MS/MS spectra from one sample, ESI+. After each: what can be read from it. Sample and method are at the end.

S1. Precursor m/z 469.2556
425.266:100[C25H38NaO4+ (loss of CO2)] 423.310:4 409.278:17 409.231:9 365.245:52[C23H34NaO2+] 149.132:4[C11H17+] 147.116:5[C11H15+] 145.101:4 137.133:4[C10H17+] 133.101:8 123.117:6 121.101:9 119.085:6[C9H11+] 109.101:7[C8H13+] 107.085:9[C8H11+] 105.070:7[C8H9+] 95.086:11[C7H11+] 93.070:11[C7H9+] 83.086:4 81.070:16[C6H9+] 69.070:4 67.055:5[C5H7+]
Assignment: Ion C26H38NaO6+, likely [M+Na]+ of C26H38O6; structure open. Retention 419 s.

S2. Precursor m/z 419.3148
419.314:33[C26H43O4+ precursor] 359.294:100[C24H39O2+ (loss of C2H4O2)] 221.153:8[C14H21O2+] 205.195:12[C15H25+] 189.164:6[C14H21+] 177.164:13[C13H21+] 163.148:9[C12H19+] 161.133:7[C12H17+] 159.117:7[C12H15+] 149.132:6[C11H17+] 147.117:9[C11H15+] 135.116:9 133.101:10 123.117:8 121.101:12 119.085:8[C9H11+] 109.101:16[C8H13+] 107.085:12[C8H11+] 95.085:21[C7H11+] 93.070:6[C7H9+] 83.086:8[C6H11+] 81.070:12[C6H9+]
Assignment: Ion formula C26H43O4+; adduct and structure open. Retention 420 s.

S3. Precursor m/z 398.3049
398.305:53[C26H40NO2+ precursor] 380.295:29[C26H38NO+ (loss of H2O)] 354.279:9[C24H36NO+ (loss of C2H4O)] 278.248:13[C18H32NO+] 248.201:9[C16H26NO+] 236.201:10[C15H26NO+] 227.179:7[C17H23+] 222.185:18[C14H24NO+] 194.154:35[C12H20NO+] 166.122:39[C10H16NO+] 163.111:24[C11H15O+] 149.096:11[C10H13O+] 145.101:21[C11H13+] 135.080:100[C9H11O+] 124.075:9[C7H10NO+] 121.065:10[C8H9O+] 109.101:10[C8H13+] 107.085:8[C8H11+] 96.044:18[C5H6NO+] 95.085:10[C7H11+] 93.070:8[C7H9+] 81.070:8[C6H9+]
Assignment: Ion formula C26H40NO2+; adduct and structure open. Retention 420 s.

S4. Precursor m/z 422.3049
422.305:58[C28H40NO2+ precursor] 283.242:15 257.226:100[C19H29+] 201.163:10[C15H21+] 192.102:22 187.148:9[C14H19+] 175.148:12[C13H19+] 173.133:10[C13H17+] 166.086:43[C9H12NO2+] 161.132:17[C12H17+] 159.117:12[C12H15+] 152.071:16 149.133:11[C11H17+] 147.117:33[C11H15+] 145.101:14[C11H13+] 135.117:11 133.101:14 123.117:11 119.085:12[C9H11+] 109.101:14[C8H13+] 107.085:10[C8H11+] 95.085:14[C7H11+]
Assignment: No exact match. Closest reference: a known compound, CC(C=CC1=C(C)CCCC1(C)C)=CC=CC(C)=CCNC(Cc1ccccc1)C(=O)O ([M+H]+ 434.3054), shifted by -12.0000 (-C). (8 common, 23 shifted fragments) Formula C28H39NO2, [M+H]+. The scaffold is a hypothesis. Retention 423 s.

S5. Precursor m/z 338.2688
338.268:55[C20H36NO3+ precursor] 158.117:6 149.132:5[C11H17+] 140.107:6 135.117:3 123.117:4 116.071:100[C5H10NO2+] 111.117:10[C8H15+] 109.101:4[C8H13+] 107.085:3[C8H11+] 98.060:40[C5H8NO+] 97.101:5[C7H13+] 95.085:4[C7H11+] 83.086:17[C6H11+] 81.070:3[C6H9+] 71.086:2[C5H11+] 70.065:7[C4H8N+] 69.070:18[C5H9+] 57.070:5[C4H9+] 55.055:4[C4H7+]
Assignment: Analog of FA 15:1 amide of glutamic acid; mass difference -31.9898, -O2. (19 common, 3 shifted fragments) So [M+H]+ of C20H35NO3. The link is tentative. Retention 424 s.

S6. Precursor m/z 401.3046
401.305:100[C26H41O3+ precursor] 383.293:33[C26H39O2+ (loss of H2O)] 315.268:18 205.195:20[C15H25+] 177.164:19[C13H21+] 163.148:39[C12H19+] 159.117:21[C12H15+] 149.132:24[C11H17+] 147.117:18[C11H15+] 137.132:34[C10H17+] 135.117:22 133.101:32 123.117:44 121.101:29 119.085:26[C9H11+] 109.101:64[C8H13+] 107.085:26[C8H11+] 105.070:19[C8H9+] 95.085:71[C7H11+] 83.086:19[C6H11+] 81.070:39[C6H9+] 69.070:24[C5H9+]
Assignment: Level 3: related to the [M+H]+ ion of Alpha-Boswellic acid, CC1(C)CCC2(C)CCC3(C)C(=CCC4C5(C)CCC(O)C(C)(C(=O)O)C5CCC43C)C2C1, with -C4H8 (-56.0626 Da). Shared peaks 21, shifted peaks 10. That gives C26H40O3 ([M+H]+). Treat the relationship as a lead only. Retention 424 s.

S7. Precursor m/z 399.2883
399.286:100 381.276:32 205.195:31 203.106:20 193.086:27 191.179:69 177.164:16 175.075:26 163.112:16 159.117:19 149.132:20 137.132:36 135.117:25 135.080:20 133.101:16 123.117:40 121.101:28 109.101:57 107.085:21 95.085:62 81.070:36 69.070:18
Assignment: Unknown. Retention 424 s.

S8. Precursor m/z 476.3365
399.289:100[C26H39O3+ (loss of C2H7NO2)] 381.278:38[C26H37O2+ (loss of C2H9NO3)] 257.154:6[C17H21O2+] 235.133:9[C14H19O3+] 231.138:10[C15H19O2+] 217.122:8[C14H17O2+] 207.101:14[C12H15O3+] 205.195:27[C15H25+] 203.107:7[C13H15O2+] 195.102:7[C11H15O3+] 193.086:8[C11H13O3+] 191.179:22[C14H23+] 189.091:8[C12H13O2+] 175.075:10[C11H11O2+] 163.148:7[C12H19+] 149.132:8[C11H17+] 137.132:17[C10H17+] 123.117:14 121.101:7 109.101:17[C8H13+] 95.085:18[C7H11+] 81.070:7[C6H9+]
Assignment: Ion formula C28H46NO5+; adduct and structure open. Likely class: Prenol lipids. Retention 425 s.

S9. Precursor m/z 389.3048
389.304:99[C25H41O3+ precursor] 371.294:73[C25H39O2+ (loss of H2O)] 353.284:58 313.253:36 205.195:41[C15H25+] 203.180:32 177.164:72[C13H21+] 173.133:34 165.091:43[C10H13O2+] 163.148:52[C12H19+] 149.133:40[C11H17+] 147.117:38[C11H15+] 135.117:32 133.101:44 123.117:40 121.101:49 119.085:46[C9H11+] 109.101:66[C8H13+] 107.085:48[C8H11+] 105.070:43[C8H9+] 95.086:100[C7H11+] 81.070:58[C6H9+]
Assignment: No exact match. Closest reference: Alpha-Boswellic acid, CC1(C)CCC2(C)CCC3(C)C(=CCC4C5(C)CCC(O)C(C)(C(=O)O)C5CCC43C)C2C1 ([M+H]+ 457.3676), shifted by -68.0626 (-C5H8). (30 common, 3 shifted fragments) So [M+H]+ of C25H40O3. The link is tentative. Retention 427 s.

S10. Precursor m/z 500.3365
500.338:38[C30H46NO5+ precursor] 482.326:26[C30H44NO4+ (loss of H2O)] 468.310:72[C29H42NO4+ (loss of CH4O)] 450.300:100[C29H40NO3+ (loss of CH6O2)] 393.278:18[C27H37O2+] 312.159:20[C19H22NO3+] 298.144:15[C18H20NO3+] 272.128:12[C16H18NO3+] 232.097:41[C13H14NO3+] 230.081:16[C13H12NO3+] 205.195:19[C15H25+] 186.091:12[C12H12NO+] 184.076:11[C12H10NO+] 177.164:18[C13H21+] 163.148:11[C12H19+] 135.117:11 123.117:18 121.101:13 109.101:28[C8H13+] 95.085:39[C7H11+] 83.086:12[C6H11+] 81.070:16[C6H9+]
Assignment: Ion formula C30H46NO5+; adduct and structure open. Retention 428 s.

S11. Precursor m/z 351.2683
351.268:100[C25H35O+ precursor] 333.254:13 199.112:13[C14H15O+] 171.117:9[C13H15+] 163.148:9[C12H19+] 159.117:8[C12H15+] 157.101:11[C12H13+] 147.117:9[C11H15+] 145.101:11[C11H13+] 143.085:8[C11H11+] 133.101:10 131.085:14[C10H11+] 123.117:9 121.101:10 119.086:8[C9H11+] 117.070:11[C9H9+] 109.101:17[C8H13+] 107.086:9[C8H11+] 95.086:24[C7H11+] 83.086:10[C6H11+] 81.070:18[C6H9+] 69.070:7[C5H9+]
Assignment: Ion formula C25H35O+; adduct and structure open. Retention 429 s.

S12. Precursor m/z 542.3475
501.318:15 482.330:14 450.300:100[C29H40NO3+ (loss of C3H8O3)] 312.159:14[C19H22NO3+] 300.159:25[C18H22NO3+] 298.144:17[C18H20NO3+] 286.143:13[C17H20NO3+] 284.128:11[C17H18NO3+] 272.128:12[C16H18NO3+] 232.097:14[C13H14NO3+] 230.081:17[C13H12NO3+] 203.179:16[C15H23+] 194.081:35[C10H12NO3+] 191.179:11[C14H23+] 177.164:15[C13H21+] 163.148:14[C12H19+] 148.076:29[C9H10NO+] 123.116:11 121.101:11 109.101:24[C8H13+] 95.085:32[C7H11+] 81.070:18[C6H9+]
Assignment: Ion C32H48NO6+, likely [M+H]+ of C32H47NO6; structure open. Retention 430 s.

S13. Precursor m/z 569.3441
569.345:100[C32H50NaO7+ precursor] 551.333:15[C32H48NaO6+ (loss of H2O)] 523.339:39[C31H48NaO5+ (loss of CH2O2)] 509.292:2 507.342:2 451.282:11[C27H40NaO4+] 433.271:15[C27H38NaO3+] 407.292:15[C26H40NaO2+] 389.281:50[C26H38NaO+] 177.164:1 161.096:2[C11H13O+] 157.101:2 151.149:2 141.052:58[C5H10NaO3+] 137.132:1 123.116:2 119.085:2[C9H11+] 114.102:2 109.101:3[C8H13+] 95.085:5[C7H11+] 83.085:2 81.070:2[C6H9+]
Assignment: Ion C32H50NaO7+, likely [M+Na]+ of C32H50O7; structure open. Retention 430 s.

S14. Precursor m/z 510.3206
510.323:24[C31H44NO5+ precursor] 450.300:100[C29H40NO3+ (loss of C2H4O2)] 404.295:14[C28H38NO+] 312.160:9[C19H22NO3+] 300.159:10[C18H22NO3+] 298.144:14[C18H20NO3+] 284.128:8[C17H18NO3+] 276.123:14[C15H18NO4+] 246.112:9[C14H16NO3+] 234.112:17[C13H16NO3+] 232.097:12[C13H14NO3+] 230.117:9[C14H16NO2+] 216.102:10[C13H14NO2+] 188.107:7[C12H14NO+] 180.065:8[C9H10NO3+] 177.164:15[C13H21+] 159.081:10[C11H11O+] 123.116:7 109.101:15[C8H13+] 104.107:7[C5H14NO+] 95.085:21[C7H11+] 81.070:12[C6H9+]
Assignment: Ion formula C31H44NO5+; adduct and structure open. Retention 431 s.

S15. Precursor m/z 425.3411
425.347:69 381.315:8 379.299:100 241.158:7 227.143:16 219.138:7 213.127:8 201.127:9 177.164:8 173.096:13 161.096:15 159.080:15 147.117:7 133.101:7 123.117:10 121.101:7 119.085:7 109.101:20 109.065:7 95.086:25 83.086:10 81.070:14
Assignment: Unassigned. Retention 432 s.

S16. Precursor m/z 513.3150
513.318:100[C29H46NaO6+ precursor] 495.308:19[C29H44NaO5+ (loss of H2O)] 453.297:35[C27H42NaO4+ (loss of C2H4O2)] 435.286:9[C27H40NaO3+ (loss of C2H6O3)] 395.293:6 367.299:14[C26H39O+] 283.241:5[C21H31+] 215.143:6[C15H19O+] 177.164:10[C13H21+] 173.133:4[C13H17+] 171.117:4[C13H15+] 159.117:5[C12H15+] 157.101:4[C12H13+] 147.117:7[C11H15+] 145.101:5[C11H13+] 123.117:5 109.101:7[C8H13+] 101.060:9[C5H9O2+] 95.085:11[C7H11+] 83.049:5[C5H7O+] 81.070:5[C6H9+] 55.055:6[C4H7+]
Assignment: Ion C29H46NaO6+, likely [M+Na]+ of C29H46O6; structure open. Retention 433 s.

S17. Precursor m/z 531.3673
413.304:30[C27H41O3+] 395.294:92[C27H39O2+] 367.299:59[C26H39O+] 325.289:25[C24H37+] 243.138:39[C16H19O2+] 217.122:36[C14H17O2+] 203.179:28[C15H23+] 189.163:28[C14H21+] 177.164:100[C13H21+] 173.132:24[C13H17+] 163.148:30[C12H19+] 159.117:24[C12H15+] 151.148:25[C11H19+] 147.117:25[C11H15+] 133.101:23 123.117:26 109.101:45[C8H13+] 107.085:24[C8H11+] 101.060:40[C5H9O2+] 95.085:66[C7H11+] 81.070:31[C6H9+] 55.055:24[C4H7+]
Assignment: Ion formula C32H51O6+; adduct and structure open. Retention 434 s.

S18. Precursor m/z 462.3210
445.294:24[C27H41O5+ (loss of NH3)] 403.284:27[C25H39O4+ (loss of C2H5NO)] 385.273:100[C25H37O3+ (loss of C2H7NO2)] 367.263:66[C25H35O2+ (loss of C2H9NO3)] 357.278:7[C24H37O2+] 339.268:27[C24H35O+] 321.257:7[C24H33+] 311.273:18[C23H35+] 203.179:14[C15H23+] 201.164:10[C15H21+] 177.164:37[C13H21+] 163.148:8[C12H19+] 151.148:6[C11H19+] 145.101:8[C11H13+] 133.101:8 123.117:7 119.085:10[C9H11+] 109.101:11[C8H13+] 107.085:7[C8H11+] 105.070:7[C8H9+] 95.085:14[C7H11+] 81.070:7[C6H9+]
Assignment: Ion C27H44NO5+, likely [M+NH4]+ of C27H40O5; structure open. Retention 435 s.

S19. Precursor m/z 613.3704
613.370:99[C34H54NaO8+ precursor] 553.350:94[C32H50NaO6+ (loss of C2H4O2)] 509.360:75[C31H50NaO4+] 465.864:5 435.286:26[C27H40NaO3+] 391.298:6 346.667:5 316.744:4 263.216:4 173.931:5 163.112:5[C11H15O+] 141.052:100[C5H10NaO3+] 136.869:4 116.881:4 95.086:7[C7H11+] 83.010:7[C2H4NaO2+] 76.921:4 66.904:4
Assignment: Ion C34H54NaO8+, likely [M+Na]+ of C34H54O8; structure open. Retention 436 s.

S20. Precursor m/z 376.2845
376.285:20[C23H38NO3+ precursor] 306.206:5 261.221:10[C18H29O+] 243.211:7[C18H27+] 191.143:8 187.148:4[C14H19+] 173.133:5[C13H17+] 163.148:15[C12H19+] 161.133:3[C12H17+] 149.132:14[C11H17+] 147.117:3[C11H15+] 135.117:4 133.101:3 123.117:2 121.101:7 116.071:100[C5H10NO2+] 109.101:4[C8H13+] 107.085:9[C8H11+] 95.085:7[C7H11+] 93.070:9[C7H9+] 81.070:8[C6H9+] 70.065:27[C4H8N+]
Assignment: Level 3: related to FA 18:3 amide of norvaline, with -H2 (-2.0157 Da). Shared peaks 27, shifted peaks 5. Ion C23H38NO3+, neutral C23H37NO3. Probably two fewer hydrogens (one more ring or double bond); the site is not known. The formula is firmer than the structure. Retention 436 s.

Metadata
Source given for the study: environmental samples
MS platform: Q Exactive
Run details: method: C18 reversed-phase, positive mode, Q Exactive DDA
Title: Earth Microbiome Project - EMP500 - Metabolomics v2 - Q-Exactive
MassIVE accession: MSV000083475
